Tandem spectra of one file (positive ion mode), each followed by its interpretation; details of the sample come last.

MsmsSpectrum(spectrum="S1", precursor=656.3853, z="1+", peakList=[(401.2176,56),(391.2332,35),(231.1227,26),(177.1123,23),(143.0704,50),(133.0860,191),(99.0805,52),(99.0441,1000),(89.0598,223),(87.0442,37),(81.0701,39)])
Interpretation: C30H58NO14+; most likely C30H54O14 as [M+NH4]+. No structure assigned. RT 8.5 min.
Peaks: 89.0598: C4H9O2+; 99.0441: C5H7O2+; 99.0805: C6H11O+; 133.0860: C6H13O3+; 143.0704: C7H11O3+

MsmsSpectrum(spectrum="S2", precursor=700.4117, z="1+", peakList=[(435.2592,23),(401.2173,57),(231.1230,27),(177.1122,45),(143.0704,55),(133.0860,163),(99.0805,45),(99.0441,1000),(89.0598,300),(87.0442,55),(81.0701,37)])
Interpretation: C32H62NO15+; most likely C32H58O15 as [M+NH4]+. No structure assigned. RT 8.5 min.
Peaks: 87.0442: C4H7O2+; 89.0598: C4H9O2+; 99.0441: C5H7O2+; 99.0805: C6H11O+; 133.0860: C6H13O3+; 143.0704: C7H11O3+; 177.1122: C8H17O4+

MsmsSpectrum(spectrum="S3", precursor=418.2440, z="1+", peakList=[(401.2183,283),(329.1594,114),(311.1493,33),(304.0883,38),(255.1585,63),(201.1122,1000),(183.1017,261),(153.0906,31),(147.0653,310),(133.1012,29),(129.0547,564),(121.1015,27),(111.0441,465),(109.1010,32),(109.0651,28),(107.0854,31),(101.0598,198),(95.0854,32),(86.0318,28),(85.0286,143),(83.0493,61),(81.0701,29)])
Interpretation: The ion is C20H36NO8+. RT 8.6 min.
Peaks: 83.0493: C5H7O+; 85.0286: C4H5O2+; 101.0598: C5H9O2+; 111.0441: C6H7O2+; 129.0547: C6H9O3+; 147.0653: C6H11O4+; 183.1017: C10H15O3+; 201.1122: C10H17O4+; 255.1585: C14H23O4+; 329.1594: C16H25O7+ (C4H11NO lost); 401.2183: C20H33O8+ (NH3 lost)

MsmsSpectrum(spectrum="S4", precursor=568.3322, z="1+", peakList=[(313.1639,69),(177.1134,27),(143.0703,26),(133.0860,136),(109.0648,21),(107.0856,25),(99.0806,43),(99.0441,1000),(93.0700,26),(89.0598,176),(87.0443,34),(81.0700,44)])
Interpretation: C26H50NO12+; most likely C26H46O12 as [M+NH4]+. No structure assigned. Class: Carboxylic acids and derivatives. RT 8.6 min.
Peaks: 81.0700: C6H9+; 89.0598: C4H9O2+; 99.0441: C5H7O2+; 99.0806: C6H11O+; 133.0860: C6H13O3+

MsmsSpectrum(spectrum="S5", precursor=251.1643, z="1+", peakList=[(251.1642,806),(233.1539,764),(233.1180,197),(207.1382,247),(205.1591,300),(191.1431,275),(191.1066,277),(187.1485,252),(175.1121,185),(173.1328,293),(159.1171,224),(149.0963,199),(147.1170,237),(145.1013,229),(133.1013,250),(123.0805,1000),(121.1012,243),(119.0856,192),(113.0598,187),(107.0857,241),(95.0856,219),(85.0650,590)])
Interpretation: C15H23O3+; most likely C15H22O3 as [M+H]+. No structure assigned. RT 8.6 min.
Peaks: 85.0650: C5H9O+; 95.0856: C7H11+; 107.0857: C8H11+; 113.0598: C6H9O2+; 119.0856: C9H11+; 121.1012: C9H13+; 123.0805: C8H11O+; 133.1013: C10H13+; 145.1013: C11H13+; 147.1170: C11H15+; 149.0963: C10H13O+; 159.1171: C12H15+ (C3H8O3 lost); 173.1328: C13H17+ (C2H6O3 lost); 175.1121: C12H15O+ (C3H8O2 lost); 187.1485: C14H19+ (CH2O2 + H2O lost); 191.1066: C12H15O2+ (C3H8O lost); 191.1431: C13H19O+ (C2H4O2 lost); 205.1591: C14H21O+ (CH2O2 lost); 207.1382: C13H19O2+ (C2H4O lost); 233.1539: C15H21O2+ (H2O lost); 251.1642: C15H23O3+ (precursor)

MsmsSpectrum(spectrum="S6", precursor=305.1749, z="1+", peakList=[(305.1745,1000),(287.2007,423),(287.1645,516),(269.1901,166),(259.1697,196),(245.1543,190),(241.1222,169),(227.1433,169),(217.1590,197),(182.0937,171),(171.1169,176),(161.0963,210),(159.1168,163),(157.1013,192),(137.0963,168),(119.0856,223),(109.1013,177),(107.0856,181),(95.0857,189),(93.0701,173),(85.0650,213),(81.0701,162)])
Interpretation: The ion is C18H25O4+. RT 8.6 min.
Peaks: 81.0701: C6H9+; 85.0650: C5H9O+; 93.0701: C7H9+; 95.0857: C7H11+; 107.0856: C8H11+; 109.1013: C8H13+; 119.0856: C9H11+; 137.0963: C9H13O+; 157.1013: C12H13+; 159.1168: C12H15+; 161.0963: C11H13O+; 171.1169: C13H15+; 182.0937: C10H14O3+•; 217.1590: C15H21O+ (C3H4O3 lost); 227.1433: C16H19O+ (C2H6O3 lost); 241.1222: C16H17O2+ (C2H8O2 lost); 245.1543: C16H21O2+ (C2H4O2 lost); 259.1697: C17H23O2+ (CH2O2 lost); 287.1645: C18H23O3+ (H2O lost); 305.1745: C18H25O4+ (precursor)

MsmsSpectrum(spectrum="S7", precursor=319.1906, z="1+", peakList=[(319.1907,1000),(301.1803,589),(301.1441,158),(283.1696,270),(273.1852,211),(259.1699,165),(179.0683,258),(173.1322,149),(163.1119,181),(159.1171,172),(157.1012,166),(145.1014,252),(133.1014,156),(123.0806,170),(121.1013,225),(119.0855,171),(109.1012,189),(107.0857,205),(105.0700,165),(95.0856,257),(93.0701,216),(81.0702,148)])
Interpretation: The ion is C19H27O4+. RT 8.6 min.
Peaks: 81.0702: C6H9+; 93.0701: C7H9+; 95.0856: C7H11+; 105.0700: C8H9+; 107.0857: C8H11+; 109.1012: C8H13+; 119.0855: C9H11+; 121.1013: C9H13+; 123.0806: C8H11O+; 133.1014: C10H13+; 145.1014: C11H13+; 157.1012: C12H13+; 159.1171: C12H15+; 163.1119: C11H15O+; 173.1322: C13H17+; 259.1699: C17H23O2+ (C2H4O2 lost); 273.1852: C18H25O2+ (CH2O2 lost); 283.1696: C19H23O2+ (2 H2O lost); 301.1803: C19H25O3+ (H2O lost); 319.1907: C19H27O4+ (precursor)

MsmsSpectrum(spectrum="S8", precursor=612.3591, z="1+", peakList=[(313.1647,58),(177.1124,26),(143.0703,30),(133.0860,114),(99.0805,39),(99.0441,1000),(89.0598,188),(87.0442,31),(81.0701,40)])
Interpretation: C28H54NO13+; most likely C28H50O13 as [M+NH4]+. No structure assigned. Class: Carboxylic acids and derivatives. RT 8.6 min.
Peaks: 89.0598: C4H9O2+; 99.0441: C5H7O2+; 133.0860: C6H13O3+; 313.1647: C16H25O6+

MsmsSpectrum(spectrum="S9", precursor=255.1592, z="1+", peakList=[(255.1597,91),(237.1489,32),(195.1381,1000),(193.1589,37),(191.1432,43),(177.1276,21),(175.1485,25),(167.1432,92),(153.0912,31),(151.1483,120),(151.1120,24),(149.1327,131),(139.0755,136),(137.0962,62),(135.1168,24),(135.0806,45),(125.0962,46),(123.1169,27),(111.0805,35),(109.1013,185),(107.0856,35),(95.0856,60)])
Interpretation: The ion is C14H23O4+. RT 8.6 min.
Peaks: 95.0856: C7H11+; 109.1013: C8H13+; 125.0962: C8H13O+; 135.0806: C9H11O+; 137.0962: C9H13O+; 139.0755: C8H11O2+; 149.1327: C11H17+; 151.1483: C11H19+; 167.1432: C11H19O+ (C3H4O3 lost); 191.1432: C13H19O+ (CH2O2 + H2O lost); 195.1381: C12H19O2+ (C2H4O2 lost); 255.1597: C14H23O4+ (precursor)

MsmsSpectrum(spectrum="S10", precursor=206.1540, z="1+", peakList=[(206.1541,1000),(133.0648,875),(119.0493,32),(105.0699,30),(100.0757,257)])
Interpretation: C13H20NO+; most likely C13H19NO as [M+H]+. No structure assigned. RT 8.6 min.
Peaks: 100.0757: C5H10NO+; 133.0648: C9H9O+ (C4H11N lost); 206.1541: C13H20NO+ (precursor)

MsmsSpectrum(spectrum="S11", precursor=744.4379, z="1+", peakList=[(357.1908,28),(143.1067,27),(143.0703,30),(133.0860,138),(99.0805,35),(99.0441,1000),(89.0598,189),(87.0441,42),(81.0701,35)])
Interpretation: C34H66NO16+; most likely C34H62O16 as [M+NH4]+. No structure assigned. RT 8.6 min.
Peaks: 87.0441: C4H7O2+; 89.0598: C4H9O2+; 99.0441: C5H7O2+; 133.0860: C6H13O3+

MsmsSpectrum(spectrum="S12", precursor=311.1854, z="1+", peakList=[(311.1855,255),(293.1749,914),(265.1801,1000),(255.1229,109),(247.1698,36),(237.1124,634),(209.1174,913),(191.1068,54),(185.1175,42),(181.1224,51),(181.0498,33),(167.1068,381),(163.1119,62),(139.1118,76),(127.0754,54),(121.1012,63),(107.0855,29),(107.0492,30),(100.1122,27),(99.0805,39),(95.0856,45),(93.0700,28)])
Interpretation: The ion is C17H27O5+. RT 8.6 min.
Peaks: 95.0856: C7H11+; 121.1012: C9H13+; 127.0754: C7H11O2+; 139.1118: C9H15O+; 163.1119: C11H15O+; 167.1068: C10H15O2+; 181.1224: C11H17O2+; 185.1175: C10H17O3+; 191.1068: C12H15O2+; 209.1174: C12H17O3+; 237.1124: C13H17O4+ (C4H10O lost); 255.1229: C13H19O5+ (C4H8 lost); 265.1801: C16H25O3+ (CH2O2 lost); 293.1749: C17H25O4+ (H2O lost); 311.1855: C17H27O5+ (precursor)

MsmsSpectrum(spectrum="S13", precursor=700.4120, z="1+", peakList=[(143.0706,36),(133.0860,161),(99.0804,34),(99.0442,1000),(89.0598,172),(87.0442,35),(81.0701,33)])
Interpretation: C32H62NO15+; most likely C32H58O15 as [M+NH4]+. No structure assigned. RT 8.6 min.
Peaks: 89.0598: C4H9O2+; 99.0442: C5H7O2+; 133.0860: C6H13O3+

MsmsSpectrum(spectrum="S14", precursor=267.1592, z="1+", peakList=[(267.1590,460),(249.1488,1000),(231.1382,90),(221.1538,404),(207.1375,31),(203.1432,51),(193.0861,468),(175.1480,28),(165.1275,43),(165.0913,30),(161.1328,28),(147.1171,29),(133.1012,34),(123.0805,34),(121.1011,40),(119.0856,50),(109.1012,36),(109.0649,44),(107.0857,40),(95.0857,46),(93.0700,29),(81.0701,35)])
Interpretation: C15H23O4+; most likely C15H22O4 as [M+H]+. No structure assigned. RT 8.7 min.
Peaks: 95.0857: C7H11+; 107.0857: C8H11+; 109.0649: C7H9O+; 119.0856: C9H11+; 121.1011: C9H13+; 165.1275: C11H17O+; 193.0861: C11H13O3+ (C4H10O lost); 203.1432: C14H19O+ (CH2O2 + H2O lost); 221.1538: C14H21O2+ (CH2O2 lost); 231.1382: C15H19O2+ (2 H2O lost); 249.1488: C15H21O3+ (H2O lost); 267.1590: C15H23O4+ (precursor)

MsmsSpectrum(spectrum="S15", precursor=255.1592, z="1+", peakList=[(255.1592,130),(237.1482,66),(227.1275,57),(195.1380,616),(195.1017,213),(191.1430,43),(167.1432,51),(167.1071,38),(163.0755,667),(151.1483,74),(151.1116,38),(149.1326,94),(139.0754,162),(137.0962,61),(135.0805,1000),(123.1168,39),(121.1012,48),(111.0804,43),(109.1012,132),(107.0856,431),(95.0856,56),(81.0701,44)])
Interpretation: The ion is C14H23O4+. RT 8.7 min.
Peaks: 81.0701: C6H9+; 95.0856: C7H11+; 107.0856: C8H11+; 109.1012: C8H13+; 111.0804: C7H11O+; 121.1012: C9H13+; 135.0805: C9H11O+; 137.0962: C9H13O+; 139.0754: C8H11O2+; 149.1326: C11H17+; 151.1483: C11H19+; 167.1432: C11H19O+ (C3H4O3 lost); 191.1430: C13H19O+ (CH2O2 + H2O lost); 195.1017: C11H15O3+ (C3H8O lost); 195.1380: C12H19O2+ (C2H4O2 lost); 227.1275: C12H19O4+ (C2H4 lost); 237.1482: C14H21O3+ (H2O lost); 255.1592: C14H23O4+ (precursor)

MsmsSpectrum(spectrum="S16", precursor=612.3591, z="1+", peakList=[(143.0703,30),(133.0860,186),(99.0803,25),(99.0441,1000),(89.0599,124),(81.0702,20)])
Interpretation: C28H54NO13+; most likely C28H50O13 as [M+NH4]+. No structure assigned. Class: Carboxylic acids and derivatives. RT 8.7 min.
Peaks: 89.0599: C4H9O2+; 99.0441: C5H7O2+; 133.0860: C6H13O3+

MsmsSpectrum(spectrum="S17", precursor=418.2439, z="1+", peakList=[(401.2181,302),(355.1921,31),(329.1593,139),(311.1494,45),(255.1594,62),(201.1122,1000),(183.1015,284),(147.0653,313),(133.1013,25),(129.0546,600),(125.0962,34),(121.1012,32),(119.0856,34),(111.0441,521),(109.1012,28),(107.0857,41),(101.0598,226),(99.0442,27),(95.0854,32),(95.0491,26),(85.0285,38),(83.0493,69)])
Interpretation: The ion is C20H36NO8+. RT 8.7 min.
Peaks: 83.0493: C5H7O+; 101.0598: C5H9O2+; 107.0857: C8H11+; 111.0441: C6H7O2+; 129.0546: C6H9O3+; 147.0653: C6H11O4+; 183.1015: C10H15O3+; 201.1122: C10H17O4+; 255.1594: C14H23O4+; 329.1593: C16H25O7+ (C4H11NO lost); 401.2181: C20H33O8+ (NH3 lost)

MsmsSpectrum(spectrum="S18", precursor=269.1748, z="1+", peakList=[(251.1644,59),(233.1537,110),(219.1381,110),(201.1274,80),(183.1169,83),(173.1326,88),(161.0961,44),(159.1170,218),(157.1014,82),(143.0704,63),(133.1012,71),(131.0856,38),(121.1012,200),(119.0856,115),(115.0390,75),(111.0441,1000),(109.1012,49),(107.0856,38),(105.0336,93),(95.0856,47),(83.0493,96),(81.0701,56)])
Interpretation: C15H25O4+; most likely C15H24O4 as [M+H]+. No structure assigned. RT 8.8 min.
Peaks: 81.0701: C6H9+; 83.0493: C5H7O+; 95.0856: C7H11+; 105.0336: C7H5O+; 109.1012: C8H13+; 111.0441: C6H7O2+; 115.0390: C5H7O3+; 119.0856: C9H11+; 121.1012: C9H13+; 133.1012: C10H13+; 143.0704: C7H11O3+; 157.1014: C12H13+; 159.1170: C12H15+; 173.1326: C13H17+ (C2H8O4 lost); 183.1169: C14H15+ (CH10O4 lost); 201.1274: C14H17O+ (CH8O3 lost); 219.1381: C14H19O2+ (CH6O2 lost); 233.1537: C15H21O2+ (2 H2O lost); 251.1644: C15H23O3+ (H2O lost)

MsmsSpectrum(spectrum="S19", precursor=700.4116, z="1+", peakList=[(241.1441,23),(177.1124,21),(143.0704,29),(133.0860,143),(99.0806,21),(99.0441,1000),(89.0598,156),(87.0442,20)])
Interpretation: C32H62NO15+; most likely C32H58O15 as [M+NH4]+. No structure assigned. RT 8.8 min.
Peaks: 89.0598: C4H9O2+; 99.0441: C5H7O2+; 133.0860: C6H13O3+

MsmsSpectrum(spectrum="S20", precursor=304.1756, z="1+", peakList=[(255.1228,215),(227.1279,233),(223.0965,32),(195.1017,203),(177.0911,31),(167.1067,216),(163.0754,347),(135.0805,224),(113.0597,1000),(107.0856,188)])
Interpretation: The ion is C14H26NO6+. RT 8.8 min.
Peaks: 107.0856: C8H11+; 113.0597: C6H9O2+; 135.0805: C9H11O+; 163.0754: C10H11O2+; 167.1067: C10H15O2+; 195.1017: C11H15O3+; 227.1279: C12H19O4+ (C2H7NO2 lost); 255.1228: C13H19O5+ (CH7NO lost)

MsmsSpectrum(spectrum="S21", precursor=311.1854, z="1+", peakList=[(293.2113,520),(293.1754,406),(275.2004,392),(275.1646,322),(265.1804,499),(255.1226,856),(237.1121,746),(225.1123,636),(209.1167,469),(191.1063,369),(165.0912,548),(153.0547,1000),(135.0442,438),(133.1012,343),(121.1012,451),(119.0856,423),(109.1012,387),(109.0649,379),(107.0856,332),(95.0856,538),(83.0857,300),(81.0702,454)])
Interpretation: The ion is C17H27O5+. RT 8.8 min.
Peaks: 81.0702: C6H9+; 83.0857: C6H11+; 95.0856: C7H11+; 107.0856: C8H11+; 109.0649: C7H9O+; 109.1012: C8H13+; 119.0856: C9H11+; 121.1012: C9H13+; 133.1012: C10H13+; 135.0442: C8H7O2+; 153.0547: C8H9O3+; 165.0912: C10H13O2+; 191.1063: C12H15O2+; 209.1167: C12H17O3+; 225.1123: C12H17O4+ (C5H10O lost); 237.1121: C13H17O4+ (C4H10O lost); 255.1226: C13H19O5+ (C4H8 lost); 265.1804: C16H25O3+ (CH2O2 lost); 275.1646: C17H23O3+ (2 H2O lost); 293.1754: C17H25O4+ (H2O lost)

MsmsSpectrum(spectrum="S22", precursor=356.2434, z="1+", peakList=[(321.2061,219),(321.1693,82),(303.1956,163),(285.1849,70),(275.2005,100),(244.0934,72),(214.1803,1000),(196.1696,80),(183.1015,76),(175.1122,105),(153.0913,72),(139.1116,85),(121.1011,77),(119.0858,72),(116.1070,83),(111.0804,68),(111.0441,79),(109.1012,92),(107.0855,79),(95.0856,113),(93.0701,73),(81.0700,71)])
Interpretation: The ion is C19H34NO5+. RT 8.8 min.
Peaks: 81.0700: C6H9+; 93.0701: C7H9+; 95.0856: C7H11+; 107.0855: C8H11+; 109.1012: C8H13+; 111.0441: C6H7O2+; 111.0804: C7H11O+; 119.0858: C9H11+; 121.1011: C9H13+; 139.1116: C9H15O+; 153.0913: C9H13O2+; 175.1122: C12H15O+; 183.1015: C10H15O3+; 196.1696: C12H22NO+; 214.1803: C12H24NO2+; 275.2005: C18H27O2+ (CH7NO3 lost); 285.1849: C19H25O2+ (H9NO3 lost); 303.1956: C19H27O3+ (2 H2O + NH3 lost); 321.2061: C19H29O4+ (H2O + NH3 lost)

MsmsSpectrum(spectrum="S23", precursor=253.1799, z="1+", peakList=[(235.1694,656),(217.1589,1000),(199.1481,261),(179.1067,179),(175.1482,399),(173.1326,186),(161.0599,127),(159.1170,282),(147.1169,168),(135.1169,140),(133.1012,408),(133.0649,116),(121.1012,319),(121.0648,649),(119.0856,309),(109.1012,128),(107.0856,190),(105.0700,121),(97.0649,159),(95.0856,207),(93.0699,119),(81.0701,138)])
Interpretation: The ion is C15H25O3+. RT 8.8 min.
Peaks: 81.0701: C6H9+; 93.0699: C7H9+; 95.0856: C7H11+; 97.0649: C6H9O+; 105.0700: C8H9+; 107.0856: C8H11+; 109.1012: C8H13+; 119.0856: C9H11+; 121.0648: C8H9O+; 121.1012: C9H13+; 133.0649: C9H9O+; 133.1012: C10H13+; 135.1169: C10H15+; 147.1169: C11H15+; 159.1170: C12H15+ (C3H10O3 lost); 173.1326: C13H17+ (C2H8O3 lost); 175.1482: C13H19+ (C2H6O3 lost); 179.1067: C11H15O2+ (C4H10O lost); 199.1481: C15H19+ (3 H2O lost); 217.1589: C15H21O+ (2 H2O lost); 235.1694: C15H23O2+ (H2O lost)

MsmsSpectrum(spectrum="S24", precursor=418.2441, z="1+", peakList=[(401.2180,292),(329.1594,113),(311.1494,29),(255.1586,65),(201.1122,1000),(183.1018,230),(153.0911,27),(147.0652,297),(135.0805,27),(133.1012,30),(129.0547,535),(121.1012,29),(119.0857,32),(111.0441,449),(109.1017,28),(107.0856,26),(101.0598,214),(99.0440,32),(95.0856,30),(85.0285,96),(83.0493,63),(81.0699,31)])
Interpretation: The ion is C20H36NO8+. RT 8.8 min.
Peaks: 83.0493: C5H7O+; 85.0285: C4H5O2+; 101.0598: C5H9O2+; 111.0441: C6H7O2+; 129.0547: C6H9O3+; 147.0652: C6H11O4+; 183.1018: C10H15O3+; 201.1122: C10H17O4+; 255.1586: C14H23O4+; 329.1594: C16H25O7+ (C4H11NO lost); 401.2180: C20H33O8+ (NH3 lost)

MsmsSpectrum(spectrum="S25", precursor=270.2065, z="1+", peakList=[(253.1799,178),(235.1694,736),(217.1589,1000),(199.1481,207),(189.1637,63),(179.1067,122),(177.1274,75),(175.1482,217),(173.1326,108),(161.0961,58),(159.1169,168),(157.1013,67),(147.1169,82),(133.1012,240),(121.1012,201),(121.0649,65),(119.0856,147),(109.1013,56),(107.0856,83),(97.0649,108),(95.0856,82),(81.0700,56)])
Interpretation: C15H28NO3+; most likely C15H24O3 as [M+NH4]+. No structure assigned. RT 8.9 min.
Peaks: 81.0700: C6H9+; 95.0856: C7H11+; 97.0649: C6H9O+; 107.0856: C8H11+; 109.1013: C8H13+; 119.0856: C9H11+; 121.0649: C8H9O+; 121.1012: C9H13+; 133.1012: C10H13+; 147.1169: C11H15+; 157.1013: C12H13+; 159.1169: C12H15+; 173.1326: C13H17+ (C2H11NO3 lost); 175.1482: C13H19+ (C2H9NO3 lost); 177.1274: C12H17O+ (C3H11NO2 lost); 189.1637: C14H21+ (CH7NO3 lost); 199.1481: C15H19+ (H9NO3 lost); 217.1589: C15H21O+ (2 H2O + NH3 lost); 235.1694: C15H23O2+ (H2O + NH3 lost); 253.1799: C15H25O3+ (NH3 lost)

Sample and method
Source given for the study: environmental samples
MS platform: Q Exactive
Study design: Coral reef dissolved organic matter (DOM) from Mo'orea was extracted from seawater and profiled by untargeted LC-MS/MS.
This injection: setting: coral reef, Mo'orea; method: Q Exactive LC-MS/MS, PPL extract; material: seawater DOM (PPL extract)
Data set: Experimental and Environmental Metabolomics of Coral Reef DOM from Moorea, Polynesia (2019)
